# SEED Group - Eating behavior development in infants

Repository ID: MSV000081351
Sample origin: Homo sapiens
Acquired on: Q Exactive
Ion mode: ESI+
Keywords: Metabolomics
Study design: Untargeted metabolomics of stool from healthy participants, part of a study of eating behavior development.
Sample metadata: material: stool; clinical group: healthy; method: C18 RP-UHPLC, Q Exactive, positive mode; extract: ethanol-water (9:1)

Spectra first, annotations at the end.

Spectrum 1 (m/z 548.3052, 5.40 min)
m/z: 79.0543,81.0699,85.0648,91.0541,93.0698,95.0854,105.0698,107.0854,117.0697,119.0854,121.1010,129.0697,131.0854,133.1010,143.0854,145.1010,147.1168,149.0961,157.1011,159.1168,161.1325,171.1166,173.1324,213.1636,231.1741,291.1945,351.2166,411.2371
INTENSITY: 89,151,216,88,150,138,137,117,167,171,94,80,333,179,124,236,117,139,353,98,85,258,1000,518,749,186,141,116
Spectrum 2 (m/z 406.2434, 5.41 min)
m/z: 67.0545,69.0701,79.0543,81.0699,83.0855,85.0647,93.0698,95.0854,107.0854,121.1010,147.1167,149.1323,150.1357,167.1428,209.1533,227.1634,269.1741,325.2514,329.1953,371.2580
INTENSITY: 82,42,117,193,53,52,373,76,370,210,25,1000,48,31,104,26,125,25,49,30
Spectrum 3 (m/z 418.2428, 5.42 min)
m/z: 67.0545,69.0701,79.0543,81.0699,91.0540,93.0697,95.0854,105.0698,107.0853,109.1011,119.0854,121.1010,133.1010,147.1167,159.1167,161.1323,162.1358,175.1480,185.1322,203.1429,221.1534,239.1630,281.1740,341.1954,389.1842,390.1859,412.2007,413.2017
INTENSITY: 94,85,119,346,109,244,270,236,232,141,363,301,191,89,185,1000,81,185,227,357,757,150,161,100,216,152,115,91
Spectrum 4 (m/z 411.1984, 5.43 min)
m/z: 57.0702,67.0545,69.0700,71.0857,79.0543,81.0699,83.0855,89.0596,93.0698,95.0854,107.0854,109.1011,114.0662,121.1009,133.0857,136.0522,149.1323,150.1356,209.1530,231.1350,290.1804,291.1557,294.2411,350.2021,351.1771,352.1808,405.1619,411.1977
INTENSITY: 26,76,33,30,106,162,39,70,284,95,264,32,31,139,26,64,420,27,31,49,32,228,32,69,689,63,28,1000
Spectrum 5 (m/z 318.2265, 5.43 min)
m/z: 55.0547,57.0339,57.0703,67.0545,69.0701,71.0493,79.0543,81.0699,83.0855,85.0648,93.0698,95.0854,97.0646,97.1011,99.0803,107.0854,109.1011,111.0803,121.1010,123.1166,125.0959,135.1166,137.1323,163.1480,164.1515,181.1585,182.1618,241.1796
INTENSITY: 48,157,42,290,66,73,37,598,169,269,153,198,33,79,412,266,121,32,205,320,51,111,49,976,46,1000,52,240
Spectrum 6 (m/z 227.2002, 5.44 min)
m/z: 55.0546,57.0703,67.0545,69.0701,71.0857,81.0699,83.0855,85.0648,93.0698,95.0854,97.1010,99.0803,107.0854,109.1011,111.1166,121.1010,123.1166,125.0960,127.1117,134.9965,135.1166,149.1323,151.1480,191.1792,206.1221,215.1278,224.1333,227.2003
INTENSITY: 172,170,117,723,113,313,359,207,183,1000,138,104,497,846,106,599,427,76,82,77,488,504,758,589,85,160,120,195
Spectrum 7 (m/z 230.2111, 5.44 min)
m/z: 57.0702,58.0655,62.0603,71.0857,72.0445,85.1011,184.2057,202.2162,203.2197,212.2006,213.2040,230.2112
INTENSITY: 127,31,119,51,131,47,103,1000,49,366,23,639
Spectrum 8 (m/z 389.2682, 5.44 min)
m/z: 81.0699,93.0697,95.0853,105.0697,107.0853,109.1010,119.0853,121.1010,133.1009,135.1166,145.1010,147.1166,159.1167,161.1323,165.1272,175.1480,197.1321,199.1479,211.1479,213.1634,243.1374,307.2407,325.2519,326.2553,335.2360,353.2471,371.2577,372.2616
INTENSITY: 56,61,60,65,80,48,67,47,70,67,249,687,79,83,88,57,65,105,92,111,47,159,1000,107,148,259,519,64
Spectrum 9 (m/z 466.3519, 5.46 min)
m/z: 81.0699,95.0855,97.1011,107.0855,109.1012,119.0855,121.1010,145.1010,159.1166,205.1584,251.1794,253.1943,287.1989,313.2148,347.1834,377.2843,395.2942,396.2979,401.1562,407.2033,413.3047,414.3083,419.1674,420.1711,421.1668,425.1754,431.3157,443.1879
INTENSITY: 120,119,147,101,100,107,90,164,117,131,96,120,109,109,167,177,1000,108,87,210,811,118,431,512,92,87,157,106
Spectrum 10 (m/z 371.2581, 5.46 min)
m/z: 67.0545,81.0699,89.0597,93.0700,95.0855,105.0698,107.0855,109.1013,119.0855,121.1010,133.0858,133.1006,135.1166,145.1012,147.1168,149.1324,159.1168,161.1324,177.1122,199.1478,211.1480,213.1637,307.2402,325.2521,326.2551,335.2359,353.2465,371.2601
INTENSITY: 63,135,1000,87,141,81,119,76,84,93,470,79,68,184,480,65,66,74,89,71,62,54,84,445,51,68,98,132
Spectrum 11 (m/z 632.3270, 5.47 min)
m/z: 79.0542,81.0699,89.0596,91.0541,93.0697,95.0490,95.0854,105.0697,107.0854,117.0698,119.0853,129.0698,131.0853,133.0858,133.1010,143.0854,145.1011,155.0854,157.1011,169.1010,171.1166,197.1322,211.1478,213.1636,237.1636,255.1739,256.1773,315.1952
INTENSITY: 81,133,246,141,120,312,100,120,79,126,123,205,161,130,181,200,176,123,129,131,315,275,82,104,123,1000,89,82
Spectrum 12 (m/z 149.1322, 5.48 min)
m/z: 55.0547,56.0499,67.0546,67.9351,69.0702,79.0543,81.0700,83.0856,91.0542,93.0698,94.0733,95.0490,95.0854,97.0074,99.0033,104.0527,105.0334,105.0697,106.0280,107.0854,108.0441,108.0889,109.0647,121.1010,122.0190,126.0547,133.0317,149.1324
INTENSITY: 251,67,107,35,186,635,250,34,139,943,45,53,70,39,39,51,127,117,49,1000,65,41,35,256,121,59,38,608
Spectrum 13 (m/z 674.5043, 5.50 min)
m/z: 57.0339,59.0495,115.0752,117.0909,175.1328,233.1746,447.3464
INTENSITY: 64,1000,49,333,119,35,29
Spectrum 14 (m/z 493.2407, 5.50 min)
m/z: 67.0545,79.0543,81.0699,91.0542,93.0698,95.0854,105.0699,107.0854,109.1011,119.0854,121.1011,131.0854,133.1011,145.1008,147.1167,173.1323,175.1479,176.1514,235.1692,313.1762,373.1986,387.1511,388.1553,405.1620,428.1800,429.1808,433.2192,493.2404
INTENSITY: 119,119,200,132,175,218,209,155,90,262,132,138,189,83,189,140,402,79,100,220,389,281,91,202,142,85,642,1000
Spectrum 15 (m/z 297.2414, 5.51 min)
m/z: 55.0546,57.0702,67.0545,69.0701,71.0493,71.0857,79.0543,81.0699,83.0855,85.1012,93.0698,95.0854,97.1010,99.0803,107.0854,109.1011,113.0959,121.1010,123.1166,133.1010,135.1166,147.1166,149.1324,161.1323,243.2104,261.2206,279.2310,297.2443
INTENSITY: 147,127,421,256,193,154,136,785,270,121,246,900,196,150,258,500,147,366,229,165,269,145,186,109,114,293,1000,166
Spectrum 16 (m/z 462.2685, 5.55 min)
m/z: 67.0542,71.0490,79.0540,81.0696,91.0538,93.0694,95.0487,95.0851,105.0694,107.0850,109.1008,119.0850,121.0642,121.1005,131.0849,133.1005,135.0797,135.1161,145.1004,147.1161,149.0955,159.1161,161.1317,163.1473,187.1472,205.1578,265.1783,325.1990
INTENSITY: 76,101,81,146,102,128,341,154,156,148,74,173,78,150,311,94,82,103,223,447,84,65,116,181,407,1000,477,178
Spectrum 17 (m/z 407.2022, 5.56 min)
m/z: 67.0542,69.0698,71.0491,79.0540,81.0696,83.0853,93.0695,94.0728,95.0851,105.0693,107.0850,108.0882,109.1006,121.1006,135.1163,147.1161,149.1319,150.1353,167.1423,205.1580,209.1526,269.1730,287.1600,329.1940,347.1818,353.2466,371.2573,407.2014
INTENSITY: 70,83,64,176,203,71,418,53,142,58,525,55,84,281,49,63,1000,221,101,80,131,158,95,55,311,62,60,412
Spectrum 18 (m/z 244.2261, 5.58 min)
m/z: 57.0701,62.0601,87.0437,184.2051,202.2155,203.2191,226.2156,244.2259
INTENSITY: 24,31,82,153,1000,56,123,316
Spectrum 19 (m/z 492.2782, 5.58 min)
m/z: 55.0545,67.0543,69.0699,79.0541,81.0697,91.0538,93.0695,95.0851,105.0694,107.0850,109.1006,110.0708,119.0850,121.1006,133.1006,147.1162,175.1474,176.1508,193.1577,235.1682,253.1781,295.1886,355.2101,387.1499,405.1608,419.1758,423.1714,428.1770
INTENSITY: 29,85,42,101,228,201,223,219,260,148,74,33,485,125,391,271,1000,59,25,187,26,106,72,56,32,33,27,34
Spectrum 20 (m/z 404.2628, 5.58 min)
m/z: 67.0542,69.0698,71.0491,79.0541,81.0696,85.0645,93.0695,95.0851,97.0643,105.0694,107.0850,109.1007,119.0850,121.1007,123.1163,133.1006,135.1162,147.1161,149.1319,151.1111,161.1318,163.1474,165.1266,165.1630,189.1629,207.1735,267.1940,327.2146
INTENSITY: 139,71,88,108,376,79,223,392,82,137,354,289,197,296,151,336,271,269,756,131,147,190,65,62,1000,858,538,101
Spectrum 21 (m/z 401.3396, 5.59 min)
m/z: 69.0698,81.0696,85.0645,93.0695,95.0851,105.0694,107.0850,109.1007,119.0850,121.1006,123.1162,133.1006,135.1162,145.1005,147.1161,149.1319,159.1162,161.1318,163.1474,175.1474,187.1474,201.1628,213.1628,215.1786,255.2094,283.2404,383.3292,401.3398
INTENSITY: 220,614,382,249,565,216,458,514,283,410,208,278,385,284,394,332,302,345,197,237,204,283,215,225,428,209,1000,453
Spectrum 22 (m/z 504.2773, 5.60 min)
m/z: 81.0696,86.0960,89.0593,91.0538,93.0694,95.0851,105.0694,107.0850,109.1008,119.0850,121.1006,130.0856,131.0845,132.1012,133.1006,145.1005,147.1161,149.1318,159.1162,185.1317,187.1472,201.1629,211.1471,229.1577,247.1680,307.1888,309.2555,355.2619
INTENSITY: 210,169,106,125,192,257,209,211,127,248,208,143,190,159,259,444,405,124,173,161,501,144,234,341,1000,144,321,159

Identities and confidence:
1 (548.3052): C26H46NO11+; most likely C26H42O11 as [M+NH4]+. No structure assigned.
Assigned peaks: 79.0543 C6H7+ | 81.0699 C6H9+ | 85.0648 C5H9O+ | 91.0541 C7H7+ | 93.0698 C7H9+ | 95.0854 C7H11+ | 105.0698 C8H9+ | 107.0854 C8H11+ | 117.0697 C9H9+ | 119.0854 C9H11+ | 121.1010 C9H13+ | 129.0697 C10H9+ | 131.0854 C10H11+ | 143.0854 C11H11+ | 145.1010 C11H13+ | 147.1168 C11H15+ | 149.0961 C10H13O+ | 157.1011 C12H13+ | 159.1168 C12H15+ | 161.1325 C12H17+ | 171.1166 C13H15+ | 173.1324 C13H17+ | 213.1636 C16H21+ | 231.1741 C16H23O+ | 291.1945 C18H27O3+ | 351.2166 C20H31O5+ (loss of C6H15NO6) | 411.2371 C22H35O7+ (loss of C4H11NO4)
2 (406.2434): C19H36NO8+; most likely C19H32O8 as [M+NH4]+. No structure assigned. Class: Carboxylic acids and derivatives.
Assigned peaks: 67.0545 C5H7+ | 69.0701 C5H9+ | 79.0543 C6H7+ | 81.0699 C6H9+ | 83.0855 C6H11+ | 85.0647 C5H9O+ | 93.0698 C7H9+ | 95.0854 C7H11+ | 107.0854 C8H11+ | 121.1010 C9H13+ | 149.1323 C11H17+ | 209.1533 C13H21O2+ (loss of C6H15NO6) | 269.1741 C15H25O4+ (loss of C4H11NO4) | 329.1953 C17H29O6+ (loss of C2H7NO2)
3 (418.2428): C20H36NO8+; most likely C20H32O8 as [M+NH4]+. No structure assigned.
Assigned peaks: 67.0545 C5H7+ | 69.0701 C5H9+ | 79.0543 C6H7+ | 81.0699 C6H9+ | 91.0540 C7H7+ | 93.0697 C7H9+ | 95.0854 C7H11+ | 105.0698 C8H9+ | 107.0853 C8H11+ | 109.1011 C8H13+ | 119.0854 C9H11+ | 121.1010 C9H13+ | 147.1167 C11H15+ | 159.1167 C12H15+ | 161.1323 C12H17+ | 175.1480 C13H19+ | 185.1322 C14H17+ | 203.1429 C14H19O+ | 221.1534 C14H21O2+ (loss of C6H15NO6) | 239.1630 C14H23O3+ (loss of C6H13NO5) | 281.1740 C16H25O4+ (loss of C4H11NO4) | 341.1954 C18H29O6+ (loss of C2H7NO2)
4 (411.1984): C19H32NaO8+; most likely C19H32O8 as [M+Na]+. No structure assigned. Class: Carboxylic acids and derivatives.
Assigned peaks: 67.0545 C5H7+ | 69.0700 C5H9+ | 71.0857 C5H11+ | 79.0543 C6H7+ | 81.0699 C6H9+ | 83.0855 C6H11+ | 89.0596 C4H9O2+ | 93.0698 C7H9+ | 95.0854 C7H11+ | 107.0854 C8H11+ | 109.1011 C8H13+ | 121.1009 C9H13+ | 149.1323 C11H17+ | 209.1530 C13H21O2+ | 231.1350 C13H20NaO2+ (loss of C6H12O6) | 291.1557 C15H24NaO4+ (loss of C4H8O4) | 351.1771 C17H28NaO6+ (loss of C2H4O2) | 411.1977 C19H32NaO8+ precursor
5 (318.2265): C16H32NO5+; most likely C16H28O5 as [M+NH4]+. No structure assigned.
Assigned peaks: 55.0547 C4H7+ | 57.0339 C3H5O+ | 57.0703 C4H9+ | 67.0545 C5H7+ | 69.0701 C5H9+ | 71.0493 C4H7O+ | 81.0699 C6H9+ | 83.0855 C6H11+ | 85.0648 C5H9O+ | 93.0698 C7H9+ | 95.0854 C7H11+ | 97.1011 C7H13+ | 99.0803 C6H11O+ | 107.0854 C8H11+ | 109.1011 C8H13+ | 121.1010 C9H13+ (loss of C7H19NO5) | 123.1166 C9H15+ (loss of C7H17NO5) | 125.0959 C8H13O+ (loss of C8H19NO4) | 135.1166 C10H15+ (loss of C6H17NO5) | 137.1323 C10H17+ (loss of C6H15NO5) | 163.1480 C12H19+ (loss of C4H13NO5) | 181.1585 C12H21O+ (loss of C4H11NO4) | 241.1796 C14H25O3+ (loss of C2H7NO2)
6 (227.2002): C14H27O2+; most likely C14H26O2 as [M+H]+. No structure assigned.
Assigned peaks: 55.0546 C4H7+ (loss of C10H20O2) | 57.0703 C4H9+ (loss of C10H18O2) | 67.0545 C5H7+ (loss of C9H20O2) | 69.0701 C5H9+ (loss of C9H18O2) | 71.0857 C5H11+ (loss of C9H16O2) | 81.0699 C6H9+ (loss of C8H18O2) | 83.0855 C6H11+ (loss of C8H16O2) | 85.0648 C5H9O+ (loss of C9H18O) | 93.0698 C7H9+ (loss of C7H18O2) | 95.0854 C7H11+ (loss of C7H16O2) | 97.1010 C7H13+ (loss of C7H14O2) | 99.0803 C6H11O+ (loss of C8H16O) | 107.0854 C8H11+ (loss of C6H16O2) | 109.1011 C8H13+ (loss of C6H14O2) | 111.1166 C8H15+ (loss of C6H12O2) | 121.1010 C9H13+ (loss of C5H14O2) | 123.1166 C9H15+ (loss of C5H12O2) | 125.0960 C8H13O+ (loss of C6H14O) | 127.1117 C8H15O+ (loss of C6H12O) | 149.1323 C11H17+ (loss of C3H10O2) | 151.1480 C11H19+ (loss of C3H8O2) | 191.1792 C14H23+ (loss of 2 H2O) | 227.2003 C14H27O2+ precursor
7 (230.2111): C13H28NO2+; most likely C13H27NO2 as [M+H]+. No structure assigned.
Assigned peaks: 57.0702 C4H9+ (loss of C9H19NO2) | 62.0603 C2H8NO+ (loss of C11H20O) | 71.0857 C5H11+ (loss of C8H17NO2) | 72.0445 C3H6NO+ (loss of C10H22O) | 85.1011 C6H13+ (loss of C7H15NO2) | 184.2057 C12H26N+ (loss of CH2O2) | 202.2162 C12H28NO+ (loss of CO) | 212.2006 C13H26NO+ (loss of H2O) | 230.2112 C13H28NO2+ precursor
8 (389.2682): The ion is C24H37O4+. Class: Steroids and steroid derivatives.
Assigned peaks: 81.0699 C6H9+ | 93.0697 C7H9+ | 95.0853 C7H11+ | 105.0697 C8H9+ | 107.0853 C8H11+ | 109.1010 C8H13+ | 119.0853 C9H11+ | 121.1010 C9H13+ | 135.1166 C10H15+ | 145.1010 C11H13+ | 147.1166 C11H15+ | 159.1167 C12H15+ | 161.1323 C12H17+ | 165.1272 C11H17O+ | 175.1480 C13H19+ | 197.1321 C15H17+ (loss of C9H20O4) | 199.1479 C15H19+ (loss of C9H18O4) | 211.1479 C16H19+ (loss of C8H18O4) | 213.1634 C16H21+ (loss of C8H16O4) | 243.1374 C16H19O2+ (loss of C8H18O2) | 307.2407 C23H31+ (loss of CH6O4) | 325.2519 C23H33O+ (loss of CH2O2 + H2O) | 335.2360 C24H31O+ (loss of 3 H2O) | 353.2471 C24H33O2+ (loss of 2 H2O) | 371.2577 C24H35O3+ (loss of H2O)
9 (466.3519): The ion is C27H48NO5+.
Assigned peaks: 81.0699 C6H9+ | 95.0855 C7H11+ | 97.1011 C7H13+ | 107.0855 C8H11+ | 109.1012 C8H13+ | 119.0855 C9H11+ | 121.1010 C9H13+ | 145.1010 C11H13+ | 159.1166 C12H15+ | 205.1584 C14H21O+ | 251.1794 C19H23+ | 253.1943 C19H25+ | 377.2843 C27H37O+ (loss of H11NO4) | 395.2942 C27H39O2+ (loss of H9NO3) | 413.3047 C27H41O3+ (loss of 2 H2O + NH3) | 431.3157 C27H43O4+ (loss of H2O + NH3)
10 (371.2581): The ion is C24H35O3+.
Candidates for C24H36O4 [M+H-H2O]+, with the chance of each: 3,12-Diketocholanic acid, CC(CCC(=O)O)C1CCC2C3CCC4CC(=O)CCC4(C)C3CC(=O)C12C, p=26% | not listed, p=74%
Assigned peaks: 67.0545 C5H7+ | 81.0699 C6H9+ | 93.0700 C7H9+ | 95.0855 C7H11+ | 105.0698 C8H9+ | 107.0855 C8H11+ | 109.1013 C8H13+ | 119.0855 C9H11+ | 121.1010 C9H13+ | 135.1166 C10H15+ | 145.1012 C11H13+ | 147.1168 C11H15+ | 149.1324 C11H17+ | 159.1168 C12H15+ | 161.1324 C12H17+ | 199.1478 C15H19+ (loss of C9H16O3) | 211.1480 C16H19+ (loss of C8H16O3) | 213.1637 C16H21+ (loss of C8H14O3) | 307.2402 C23H31+ (loss of CH2O2 + H2O) | 325.2521 C23H33O+ (loss of CH2O2) | 335.2359 C24H31O+ (loss of 2 H2O) | 353.2465 C24H33O2+ (loss of H2O) | 371.2601 C24H35O3+ precursor
11 (632.3270): C30H50NO13+; most likely C30H46O13 as [M+NH4]+. No structure assigned.
Assigned peaks: 79.0542 C6H7+ | 81.0699 C6H9+ | 89.0596 C4H9O2+ | 91.0541 C7H7+ | 93.0697 C7H9+ | 95.0490 C6H7O+ | 95.0854 C7H11+ | 105.0697 C8H9+ | 107.0854 C8H11+ | 117.0698 C9H9+ | 119.0853 C9H11+ | 129.0698 C10H9+ | 131.0853 C10H11+ | 143.0854 C11H11+ | 145.1011 C11H13+ | 155.0854 C12H11+ | 157.1011 C12H13+ | 169.1010 C13H13+ | 171.1166 C13H15+ | 197.1322 C15H17+ | 211.1478 C16H19+ | 213.1636 C16H21+ | 237.1636 C18H21+ | 255.1739 C18H23O+ | 315.1952 C20H27O3+
12 (149.1322): The ion is C11H17+.
Assigned peaks: 55.0547 C4H7+ (loss of C7H10) | 67.0546 C5H7+ (loss of C6H10) | 69.0702 C5H9+ (loss of C6H8) | 79.0543 C6H7+ (loss of C5H10) | 81.0700 C6H9+ (loss of C5H8) | 91.0542 C7H7+ (loss of C4H10) | 93.0698 C7H9+ (loss of C4H8) | 95.0854 C7H11+ (loss of C4H6) | 105.0697 C8H9+ (loss of C3H8) | 107.0854 C8H11+ (loss of C3H6) | 121.1010 C9H13+ (loss of C2H4) | 149.1324 C11H17+ precursor
13 (674.5043): C33H68O12, seen as [M+NH4]+; assigned to PPG (11), CC(O)COC(C)COC(C)COC(C)COC(C)COC(C)COC(C)COC(C)COC(C)COC(C)COC(C)CO. Class: Organooxygen compounds.
Candidates for C33H68O12 [M+NH4]+, with the chance of each: PPG (11), CC(O)COC(C)COC(C)COC(C)COC(C)COC(C)COC(C)COC(C)COC(C)COC(C)COC(C)CO, p=94% | not listed, p=6%
Assigned peaks: 57.0339 C3H5O+ | 59.0495 C3H7O+ | 115.0752 C6H11O2+ | 117.0909 C6H13O2+ | 175.1328 C9H19O3+
14 (493.2407): C24H38NaO9+; most likely C24H38O9 as [M+Na]+. No structure assigned.
Assigned peaks: 67.0545 C5H7+ | 79.0543 C6H7+ | 81.0699 C6H9+ | 91.0542 C7H7+ | 93.0698 C7H9+ | 95.0854 C7H11+ | 105.0699 C8H9+ | 107.0854 C8H11+ | 109.1011 C8H13+ | 119.0854 C9H11+ | 121.1011 C9H13+ | 131.0854 C10H11+ | 145.1008 C11H13+ | 147.1167 C11H15+ | 173.1323 C13H17+ | 175.1479 C13H19+ | 235.1692 C15H23O2+ | 313.1762 C18H26NaO3+ (loss of C6H12O6) | 433.2192 C22H34NaO7+ (loss of C2H4O2) | 493.2404 C24H38NaO9+ precursor
15 (297.2414): The ion is C18H33O3+.
Assigned peaks: 55.0546 C4H7+ | 57.0702 C4H9+ | 67.0545 C5H7+ | 69.0701 C5H9+ | 71.0493 C4H7O+ | 71.0857 C5H11+ | 79.0543 C6H7+ | 81.0699 C6H9+ | 83.0855 C6H11+ | 85.1012 C6H13+ | 93.0698 C7H9+ | 95.0854 C7H11+ | 97.1010 C7H13+ | 99.0803 C6H11O+ (loss of C12H22O2) | 107.0854 C8H11+ (loss of C10H22O3) | 109.1011 C8H13+ (loss of C10H20O3) | 113.0959 C7H13O+ (loss of C11H20O2) | 121.1010 C9H13+ (loss of C9H20O3) | 123.1166 C9H15+ (loss of C9H18O3) | 135.1166 C10H15+ (loss of C8H18O3) | 147.1166 C11H15+ (loss of C7H18O3) | 149.1324 C11H17+ (loss of C7H16O3) | 161.1323 C12H17+ (loss of C6H16O3) | 243.2104 C18H27+ (loss of 3 H2O) | 261.2206 C18H29O+ (loss of 2 H2O) | 279.2310 C18H31O2+ (loss of H2O) | 297.2443 C18H33O3+ precursor
16 (462.2685): C22H40NO9+; most likely C22H36O9 as [M+NH4]+. No structure assigned.
Assigned peaks: 67.0542 C5H7+ | 71.0490 C4H7O+ | 79.0540 C6H7+ | 81.0696 C6H9+ | 91.0538 C7H7+ | 93.0694 C7H9+ | 95.0487 C6H7O+ | 95.0851 C7H11+ | 105.0694 C8H9+ | 107.0850 C8H11+ | 109.1008 C8H13+ | 119.0850 C9H11+ | 121.0642 C8H9O+ | 121.1005 C9H13+ | 131.0849 C10H11+ | 135.0797 C9H11O+ | 135.1161 C10H15+ | 145.1004 C11H13+ | 147.1161 C11H15+ | 149.0955 C10H13O+ | 159.1161 C12H15+ | 161.1317 C12H17+ | 163.1473 C12H19+ | 187.1472 C14H19+ | 205.1578 C14H21O+ | 265.1783 C16H25O3+ (loss of C6H15NO6) | 325.1990 C18H29O5+ (loss of C4H11NO4)
17 (407.2022): C20H32NaO7+; most likely C20H32O7 as [M+Na]+. No structure assigned.
Assigned peaks: 67.0542 C5H7+ | 69.0698 C5H9+ | 71.0491 C4H7O+ | 79.0540 C6H7+ | 81.0696 C6H9+ | 83.0853 C6H11+ | 93.0695 C7H9+ | 95.0851 C7H11+ | 105.0693 C8H9+ | 107.0850 C8H11+ | 109.1006 C8H13+ | 121.1006 C9H13+ | 135.1163 C10H15+ | 147.1161 C11H15+ | 149.1319 C11H17+ | 167.1423 C11H19O+ | 205.1580 C14H21O+ | 209.1526 C13H21O2+ (loss of C7H11NaO5) | 269.1730 C13H26NaO4+ (loss of C7H6O3) | 287.1600 C16H24NaO3+ (loss of C4H8O4) | 347.1818 C18H28NaO5+ (loss of C2H4O2) | 407.2014 C20H32NaO7+ precursor
18 (244.2261): C14H30NO2+; most likely C14H29NO2 as [M+H]+. No structure assigned.
Candidates for C14H29NO2 [M+H]+, with the chance of each: CCCCCCCCCCN(CCO)C(C)=O (in silico), p=21% | not listed, p=79%
Assigned peaks: 87.0437 C4H7O2+ (loss of C10H23N) | 184.2051 C12H26N+ (loss of C2H4O2) | 202.2155 C12H28NO+ (loss of C2H2O) | 226.2156 C14H28NO+ (loss of H2O) | 244.2259 C14H30NO2+ precursor
19 (492.2782): C23H42NO10+; most likely C23H38O10 as [M+NH4]+. No structure assigned. Class: Carboxylic acids and derivatives.
Assigned peaks: 67.0543 C5H7+ | 69.0699 C5H9+ | 79.0541 C6H7+ | 81.0697 C6H9+ | 91.0538 C7H7+ | 93.0695 C7H9+ | 95.0851 C7H11+ | 105.0694 C8H9+ | 107.0850 C8H11+ | 109.1006 C8H13+ | 119.0850 C9H11+ | 121.1006 C9H13+ | 147.1162 C11H15+ | 175.1474 C13H19+ | 235.1682 C15H23O2+ | 295.1886 C17H27O4+ (loss of C6H15NO6) | 355.2101 C19H31O6+ (loss of C4H11NO4)
20 (404.2628): C20H38NO7+; most likely C20H34O7 as [M+NH4]+. No structure assigned.
Assigned peaks: 67.0542 C5H7+ | 69.0698 C5H9+ | 71.0491 C4H7O+ | 79.0541 C6H7+ | 81.0696 C6H9+ | 85.0645 C5H9O+ | 93.0695 C7H9+ | 95.0851 C7H11+ | 97.0643 C6H9O+ | 105.0694 C8H9+ | 107.0850 C8H11+ | 109.1007 C8H13+ | 119.0850 C9H11+ | 121.1007 C9H13+ | 123.1163 C9H15+ | 135.1162 C10H15+ | 147.1161 C11H15+ | 149.1319 C11H17+ | 151.1111 C10H15O+ | 161.1318 C12H17+ | 163.1474 C12H19+ | 165.1266 C11H17O+ | 165.1630 C12H21+ | 189.1629 C14H21+ | 207.1735 C14H23O+ (loss of C6H15NO6) | 267.1940 C16H27O3+ (loss of C4H11NO4) | 327.2146 C18H31O5+ (loss of C2H7NO2)
21 (401.3396): The ion is C27H45O2+. Class: Steroids and steroid derivatives.
Assigned peaks: 69.0698 C5H9+ | 81.0696 C6H9+ | 85.0645 C5H9O+ | 93.0695 C7H9+ | 95.0851 C7H11+ | 105.0694 C8H9+ | 107.0850 C8H11+ | 109.1007 C8H13+ | 119.0850 C9H11+ | 121.1006 C9H13+ | 123.1162 C9H15+ | 135.1162 C10H15+ | 145.1005 C11H13+ | 147.1161 C11H15+ | 149.1319 C11H17+ | 159.1162 C12H15+ | 161.1318 C12H17+ | 163.1474 C12H19+ | 175.1474 C13H19+ | 187.1474 C14H19+ | 201.1628 C15H21+ | 213.1628 C16H21+ (loss of C11H24O2) | 215.1786 C16H23+ (loss of C11H22O2) | 255.2094 C19H27+ (loss of C8H18O2) | 283.2404 C21H31+ (loss of C6H14O2) | 383.3292 C27H43O+ (loss of H2O) | 401.3398 C27H45O2+ precursor
22 (504.2773): C24H42NO10+; most likely C24H38O10 as [M+NH4]+. No structure assigned.
Assigned peaks: 81.0696 C6H9+ | 89.0593 C4H9O2+ | 91.0538 C7H7+ | 93.0694 C7H9+ | 95.0851 C7H11+ | 105.0694 C8H9+ | 107.0850 C8H11+ | 109.1008 C8H13+ | 119.0850 C9H11+ | 121.1006 C9H13+ | 131.0845 C10H11+ | 145.1005 C11H13+ | 147.1161 C11H15+ | 149.1318 C11H17+ | 159.1162 C12H15+ | 185.1317 C14H17+ | 187.1472 C14H19+ | 201.1629 C15H21+ | 211.1471 C16H19+ | 229.1577 C16H21O+ | 247.1680 C16H23O2+ | 307.1888 C18H27O4+ (loss of C6H15NO6)
